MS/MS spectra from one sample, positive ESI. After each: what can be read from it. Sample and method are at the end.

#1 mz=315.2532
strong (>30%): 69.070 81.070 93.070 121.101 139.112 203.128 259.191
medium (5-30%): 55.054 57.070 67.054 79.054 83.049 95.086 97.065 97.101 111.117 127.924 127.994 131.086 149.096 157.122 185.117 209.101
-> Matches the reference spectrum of Dibutyl sebacate. Formula C18H34O4, ion [M+H]+, structure CCCCOC(=O)CCCCCCCCC(=O)OCCCC. Compound class: Fatty Acyls. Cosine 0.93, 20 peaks. It comes off at 406 s.
Peak formulas, by exact mass: 55.054 = C4H7+; 57.070 = C4H9+ (*CCCC); 67.054 = C5H7+; 69.070 = C5H9+; 79.054 = C6H7+; 81.070 = C6H9+; 83.049 = C5H7O+; 93.070 = C7H9+; 95.086 = C7H11+; 97.065 = C6H9O+; 97.101 = C7H13+; 111.117 = C8H15+; 121.101 = C9H13+; 131.086 = C10H11+; 139.112 = C9H15O+; 149.096 = C10H13O+; 157.122 = C9H17O2+ (*CCCCC(=O)OCCCC); 185.117 = C10H17O3+; 203.128 = C10H19O4+; 259.191 = C14H27O4+ (*OC(=O)CCCCCCCCC(=O)OCCCC)

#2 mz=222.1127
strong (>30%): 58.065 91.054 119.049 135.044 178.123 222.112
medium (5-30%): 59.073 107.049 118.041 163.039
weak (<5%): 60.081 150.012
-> The ion is C12H16NO3+. It comes off at 407 s.
Peak formulas, by exact mass: 58.065 = C3H8N+; 60.081 = C3H10N+; 91.054 = C7H7+; 107.049 = C7H7O+; 118.041 = C8H6O+•; 119.049 = C8H7O+; 135.044 = C8H7O2+ (C4H9NO lost); 163.039 = C9H7O3+ (C3H9N lost); 178.123 = C11H16NO+ (CO2 lost); 222.112 = C12H16NO3+ precursor

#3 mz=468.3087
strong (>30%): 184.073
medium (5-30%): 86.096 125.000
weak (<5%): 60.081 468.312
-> LPC 14:0, C22H46NO7P, [M+H]+ (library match). Branching and the place of the chain on the backbone are not determined. Compound class: lysophosphatidylcholine. It comes off at 409 s.
Peak formulas, by exact mass: 60.081 = C3H10N+; 86.096 = C5H12N+; 125.000 = C2H6O4P+; 184.073 = C5H15NO4P+; 468.312 = C22H47NO7P+ precursor

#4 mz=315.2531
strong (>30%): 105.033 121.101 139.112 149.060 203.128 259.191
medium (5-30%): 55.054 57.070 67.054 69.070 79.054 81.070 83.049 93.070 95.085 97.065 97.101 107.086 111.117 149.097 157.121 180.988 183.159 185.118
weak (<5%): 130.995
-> Level 2: Dibutyl sebacate | C18H34O4 | [M+H]+ | C(CCC)OC(=O)CCCCCCCCC(=O)OCCCC. Belongs to Lipids and lipid-like molecules / Fatty Acyls. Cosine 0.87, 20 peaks. It comes off at 410 s.
Peak formulas, by exact mass: 55.054 = C4H7+; 57.070 = C4H9+ (*CCCC); 67.054 = C5H7+; 69.070 = C5H9+; 79.054 = C6H7+; 81.070 = C6H9+; 83.049 = C5H7O+; 93.070 = C7H9+; 95.085 = C7H11+; 97.065 = C6H9O+; 97.101 = C7H13+; 107.086 = C8H11+; 111.117 = C8H15+; 121.101 = C9H13+; 139.112 = C9H15O+; 149.097 = C10H13O+; 185.118 = C10H17O3+; 203.128 = C10H19O4+; 259.191 = C14H27O4+ (*OC(=O)CCCCCCCCC(=O)OCCCC)

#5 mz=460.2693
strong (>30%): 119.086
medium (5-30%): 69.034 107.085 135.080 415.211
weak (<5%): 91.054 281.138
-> Precursor ion composition C26H38NO6+; no structure assigned. It comes off at 411 s.
Peak formulas, by exact mass: 69.034 = C4H5O+; 107.085 = C8H11+; 119.086 = C9H11+; 135.080 = C9H11O+; 415.211 = C24H31O6+ (C2H7N lost)

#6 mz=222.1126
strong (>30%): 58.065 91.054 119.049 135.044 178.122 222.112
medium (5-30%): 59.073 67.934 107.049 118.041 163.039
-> The ion is C12H16NO3+. It comes off at 411 s.
Peak formulas, by exact mass: 58.065 = C3H8N+; 91.054 = C7H7+; 107.049 = C7H7O+; 118.041 = C8H6O+•; 119.049 = C8H7O+; 135.044 = C8H7O2+ (C4H9NO lost); 163.039 = C9H7O3+ (C3H9N lost); 178.122 = C11H16NO+ (CO2 lost); 222.112 = C12H16NO3+ precursor

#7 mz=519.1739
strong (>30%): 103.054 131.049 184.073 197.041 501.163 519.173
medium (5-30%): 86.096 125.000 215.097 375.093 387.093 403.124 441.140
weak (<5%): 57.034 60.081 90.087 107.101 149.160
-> Tentative: Tezacaftor metabolite M1 (C26H25F3N2O6, [M+H]+), O=C(Nc1cc2cc3n(c2cc1F)CC(CO)OC(O)C3(C)C)C1(c2ccc3c(c2)OC(F)(F)O3)CC1, or a close isomer. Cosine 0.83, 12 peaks. It comes off at 413 s.
Peak formulas, by exact mass: 57.034 = C3H5O+; 86.096 = C5H12N+; 103.054 = C8H7+; 131.049 = C9H7O+; 215.097 = C13H12FN2+; 403.124 = C24H17F2N2O2+; 441.140 = C24H20F3N2O3+ (C2H6O3 lost); 501.163 = C26H24F3N2O5+ (H2O lost); 519.173 = C26H26F3N2O6+ precursor

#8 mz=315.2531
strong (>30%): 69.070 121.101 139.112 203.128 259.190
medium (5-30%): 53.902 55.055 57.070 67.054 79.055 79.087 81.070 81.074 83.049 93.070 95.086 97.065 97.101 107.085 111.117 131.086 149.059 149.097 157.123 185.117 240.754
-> Neutral formula C18H34O4 ([M+H]+); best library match Dibutyl sebacate, SMILES CCCCOC(=O)CCCCCCCCC(=O)OCCCC. (Lipids and lipid-like molecules / Fatty Acyls). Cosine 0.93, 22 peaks. It comes off at 414 s.
Peak formulas, by exact mass: 55.055 = C4H7+; 57.070 = C4H9+ (*CCCC); 67.054 = C5H7+; 69.070 = C5H9+; 79.055 = C6H7+; 81.070 = C6H9+; 83.049 = C5H7O+; 93.070 = C7H9+; 95.086 = C7H11+; 97.065 = C6H9O+; 97.101 = C7H13+; 107.085 = C8H11+; 111.117 = C8H15+; 121.101 = C9H13+; 131.086 = C10H11+; 139.112 = C9H15O+; 157.123 = C9H17O2+ (*CCCCC(=O)OCCCC); 185.117 = C10H17O3+; 203.128 = C10H19O4+; 259.190 = C14H27O4+ (*OC(=O)CCCCCCCCC(=O)OCCCC)

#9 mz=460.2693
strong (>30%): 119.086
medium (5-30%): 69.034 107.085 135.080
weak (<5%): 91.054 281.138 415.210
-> The ion is best explained as C26H38NO6+. It comes off at 414 s.
Peak formulas, by exact mass: 69.034 = C4H5O+; 107.085 = C8H11+; 119.086 = C9H11+; 135.080 = C9H11O+; 415.210 = C24H31O6+ (C2H7N lost)

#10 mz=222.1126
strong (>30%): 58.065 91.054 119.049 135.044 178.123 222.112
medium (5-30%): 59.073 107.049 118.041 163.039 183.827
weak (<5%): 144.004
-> The ion is C12H16NO3+. It comes off at 414 s.
Peak formulas, by exact mass: 58.065 = C3H8N+; 91.054 = C7H7+; 107.049 = C7H7O+; 118.041 = C8H6O+•; 119.049 = C8H7O+; 135.044 = C8H7O2+ (C4H9NO lost); 163.039 = C9H7O3+ (C3H9N lost); 178.123 = C11H16NO+ (CO2 lost); 222.112 = C12H16NO3+ precursor

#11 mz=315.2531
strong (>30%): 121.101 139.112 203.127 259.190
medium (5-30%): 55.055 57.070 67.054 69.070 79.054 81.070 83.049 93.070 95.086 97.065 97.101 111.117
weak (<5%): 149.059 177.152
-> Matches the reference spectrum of Dibutyl sebacate. Formula C18H34O4, ion [M+H]+, structure CCCCOC(=O)CCCCCCCCC(=O)OCCCC. Regioisomers cannot be ruled out by MS2. Compound class: Lipids and lipid-like molecules > Fatty Acyls. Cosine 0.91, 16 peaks. It comes off at 417 s.
Peak formulas, by exact mass: 55.055 = C4H7+; 57.070 = C4H9+ (*CCCC); 67.054 = C5H7+; 69.070 = C5H9+; 79.054 = C6H7+; 81.070 = C6H9+; 83.049 = C5H7O+; 93.070 = C7H9+; 95.086 = C7H11+; 97.065 = C6H9O+; 97.101 = C7H13+; 111.117 = C8H15+; 121.101 = C9H13+; 139.112 = C9H15O+; 203.127 = C10H19O4+; 259.190 = C14H27O4+ (*OC(=O)CCCCCCCCC(=O)OCCCC)

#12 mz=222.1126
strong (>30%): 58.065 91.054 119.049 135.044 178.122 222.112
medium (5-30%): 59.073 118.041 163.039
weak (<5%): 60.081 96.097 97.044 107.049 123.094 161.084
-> The ion is C12H16NO3+. It comes off at 418 s.
Peak formulas, by exact mass: 58.065 = C3H8N+; 60.081 = C3H10N+; 91.054 = C7H7+; 107.049 = C7H7O+; 118.041 = C8H6O+•; 119.049 = C8H7O+; 135.044 = C8H7O2+ (C4H9NO lost); 163.039 = C9H7O3+ (C3H9N lost); 178.122 = C11H16NO+ (CO2 lost); 222.112 = C12H16NO3+ precursor

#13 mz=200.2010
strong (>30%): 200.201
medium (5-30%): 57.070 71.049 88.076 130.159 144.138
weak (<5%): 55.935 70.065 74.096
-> Likely formula C12H25NO ([M+H]+, ion C12H26NO+). It comes off at 418 s.
Peak formulas, by exact mass: 57.070 = C4H9+; 70.065 = C4H8N+; 71.049 = C4H7O+; 74.096 = C4H12N+; 88.076 = C4H10NO+; 130.159 = C8H20N+ (C4H6O lost); 144.138 = C8H18NO+ (C4H8 lost); 200.201 = C12H26NO+ precursor
Structure candidates for C12H25NO [M+H]+, most likely first: N,N-dibutylbutanamide, CCCCN(CCCC)C(=O)CCC (47%); something else (53%)

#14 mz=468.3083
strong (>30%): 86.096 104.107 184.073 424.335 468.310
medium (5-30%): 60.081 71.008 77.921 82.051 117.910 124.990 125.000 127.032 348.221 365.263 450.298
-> LPC 14:0, C22H46NO7P, [M+H]+; lysophosphatidylcholine by its class-specific fragments. Branching and the place of the chain on the backbone are not determined. It comes off at 419 s.
Peak formulas, by exact mass: 60.081 = C3H10N+; 86.096 = C5H12N+; 104.107 = C5H14NO+; 125.000 = C2H6O4P+; 184.073 = C5H15NO4P+; 450.298 = C22H45NO6P+ (H2O lost); 468.310 = C22H47NO7P+ precursor

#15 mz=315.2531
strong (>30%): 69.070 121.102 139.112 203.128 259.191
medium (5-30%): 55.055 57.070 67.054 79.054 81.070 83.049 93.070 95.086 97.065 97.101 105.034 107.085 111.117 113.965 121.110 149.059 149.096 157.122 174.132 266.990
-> Dibutyl sebacate, C18H34O4, [M+H]+, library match (level 2). SMILES CCCCOC(=O)CCCCCCCCC(=O)OCCCC. (Fatty Acyls). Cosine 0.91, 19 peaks. It comes off at 421 s.
Peak formulas, by exact mass: 55.055 = C4H7+; 57.070 = C4H9+ (*CCCC); 67.054 = C5H7+; 69.070 = C5H9+; 79.054 = C6H7+; 81.070 = C6H9+; 83.049 = C5H7O+; 93.070 = C7H9+; 95.086 = C7H11+; 97.065 = C6H9O+; 97.101 = C7H13+; 107.085 = C8H11+; 111.117 = C8H15+; 121.102 = C9H13+; 139.112 = C9H15O+; 149.096 = C10H13O+; 157.122 = C9H17O2+ (*CCCCC(=O)OCCCC); 203.128 = C10H19O4+; 259.191 = C14H27O4+ (*OC(=O)CCCCCCCCC(=O)OCCCC)

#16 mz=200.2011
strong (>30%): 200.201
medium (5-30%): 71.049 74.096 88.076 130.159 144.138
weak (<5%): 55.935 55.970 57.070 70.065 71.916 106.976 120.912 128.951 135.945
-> Likely formula C12H25NO ([M+H]+, ion C12H26NO+). It comes off at 422 s.
Peak formulas, by exact mass: 57.070 = C4H9+; 70.065 = C4H8N+; 71.049 = C4H7O+; 74.096 = C4H12N+; 88.076 = C4H10NO+; 130.159 = C8H20N+ (C4H6O lost); 144.138 = C8H18NO+ (C4H8 lost); 200.201 = C12H26NO+ precursor
Structure candidates for C12H25NO [M+H]+, most likely first: N,N-dibutylbutanamide, CCCCN(CCCC)C(=O)CCC (47%); something else (53%)

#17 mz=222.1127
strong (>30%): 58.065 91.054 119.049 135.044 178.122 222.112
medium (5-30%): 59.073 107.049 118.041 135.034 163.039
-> The ion is C12H16NO3+. It comes off at 422 s.
Peak formulas, by exact mass: 58.065 = C3H8N+; 91.054 = C7H7+; 107.049 = C7H7O+; 118.041 = C8H6O+•; 119.049 = C8H7O+; 135.044 = C8H7O2+ (C4H9NO lost); 163.039 = C9H7O3+ (C3H9N lost); 178.122 = C11H16NO+ (CO2 lost); 222.112 = C12H16NO3+ precursor

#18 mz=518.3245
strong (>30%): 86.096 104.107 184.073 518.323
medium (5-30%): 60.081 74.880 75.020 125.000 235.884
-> Level 3: LPC 18:3 | C26H48NO7P | [M+H]+. It comes off at 423 s.
Peak formulas, by exact mass: 60.081 = C3H10N+; 86.096 = C5H12N+; 104.107 = C5H14NO+; 125.000 = C2H6O4P+; 184.073 = C5H15NO4P+; 518.323 = C26H49NO7P+ precursor

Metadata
Source: Homo sapiens
Mass spectrometer: Q Exactive
Sample: clinical group: cystic fibrosis; treatment: after Trikafta
Project: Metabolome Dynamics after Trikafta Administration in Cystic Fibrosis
Keywords: Cystic fibrosis, TRIKAFTA
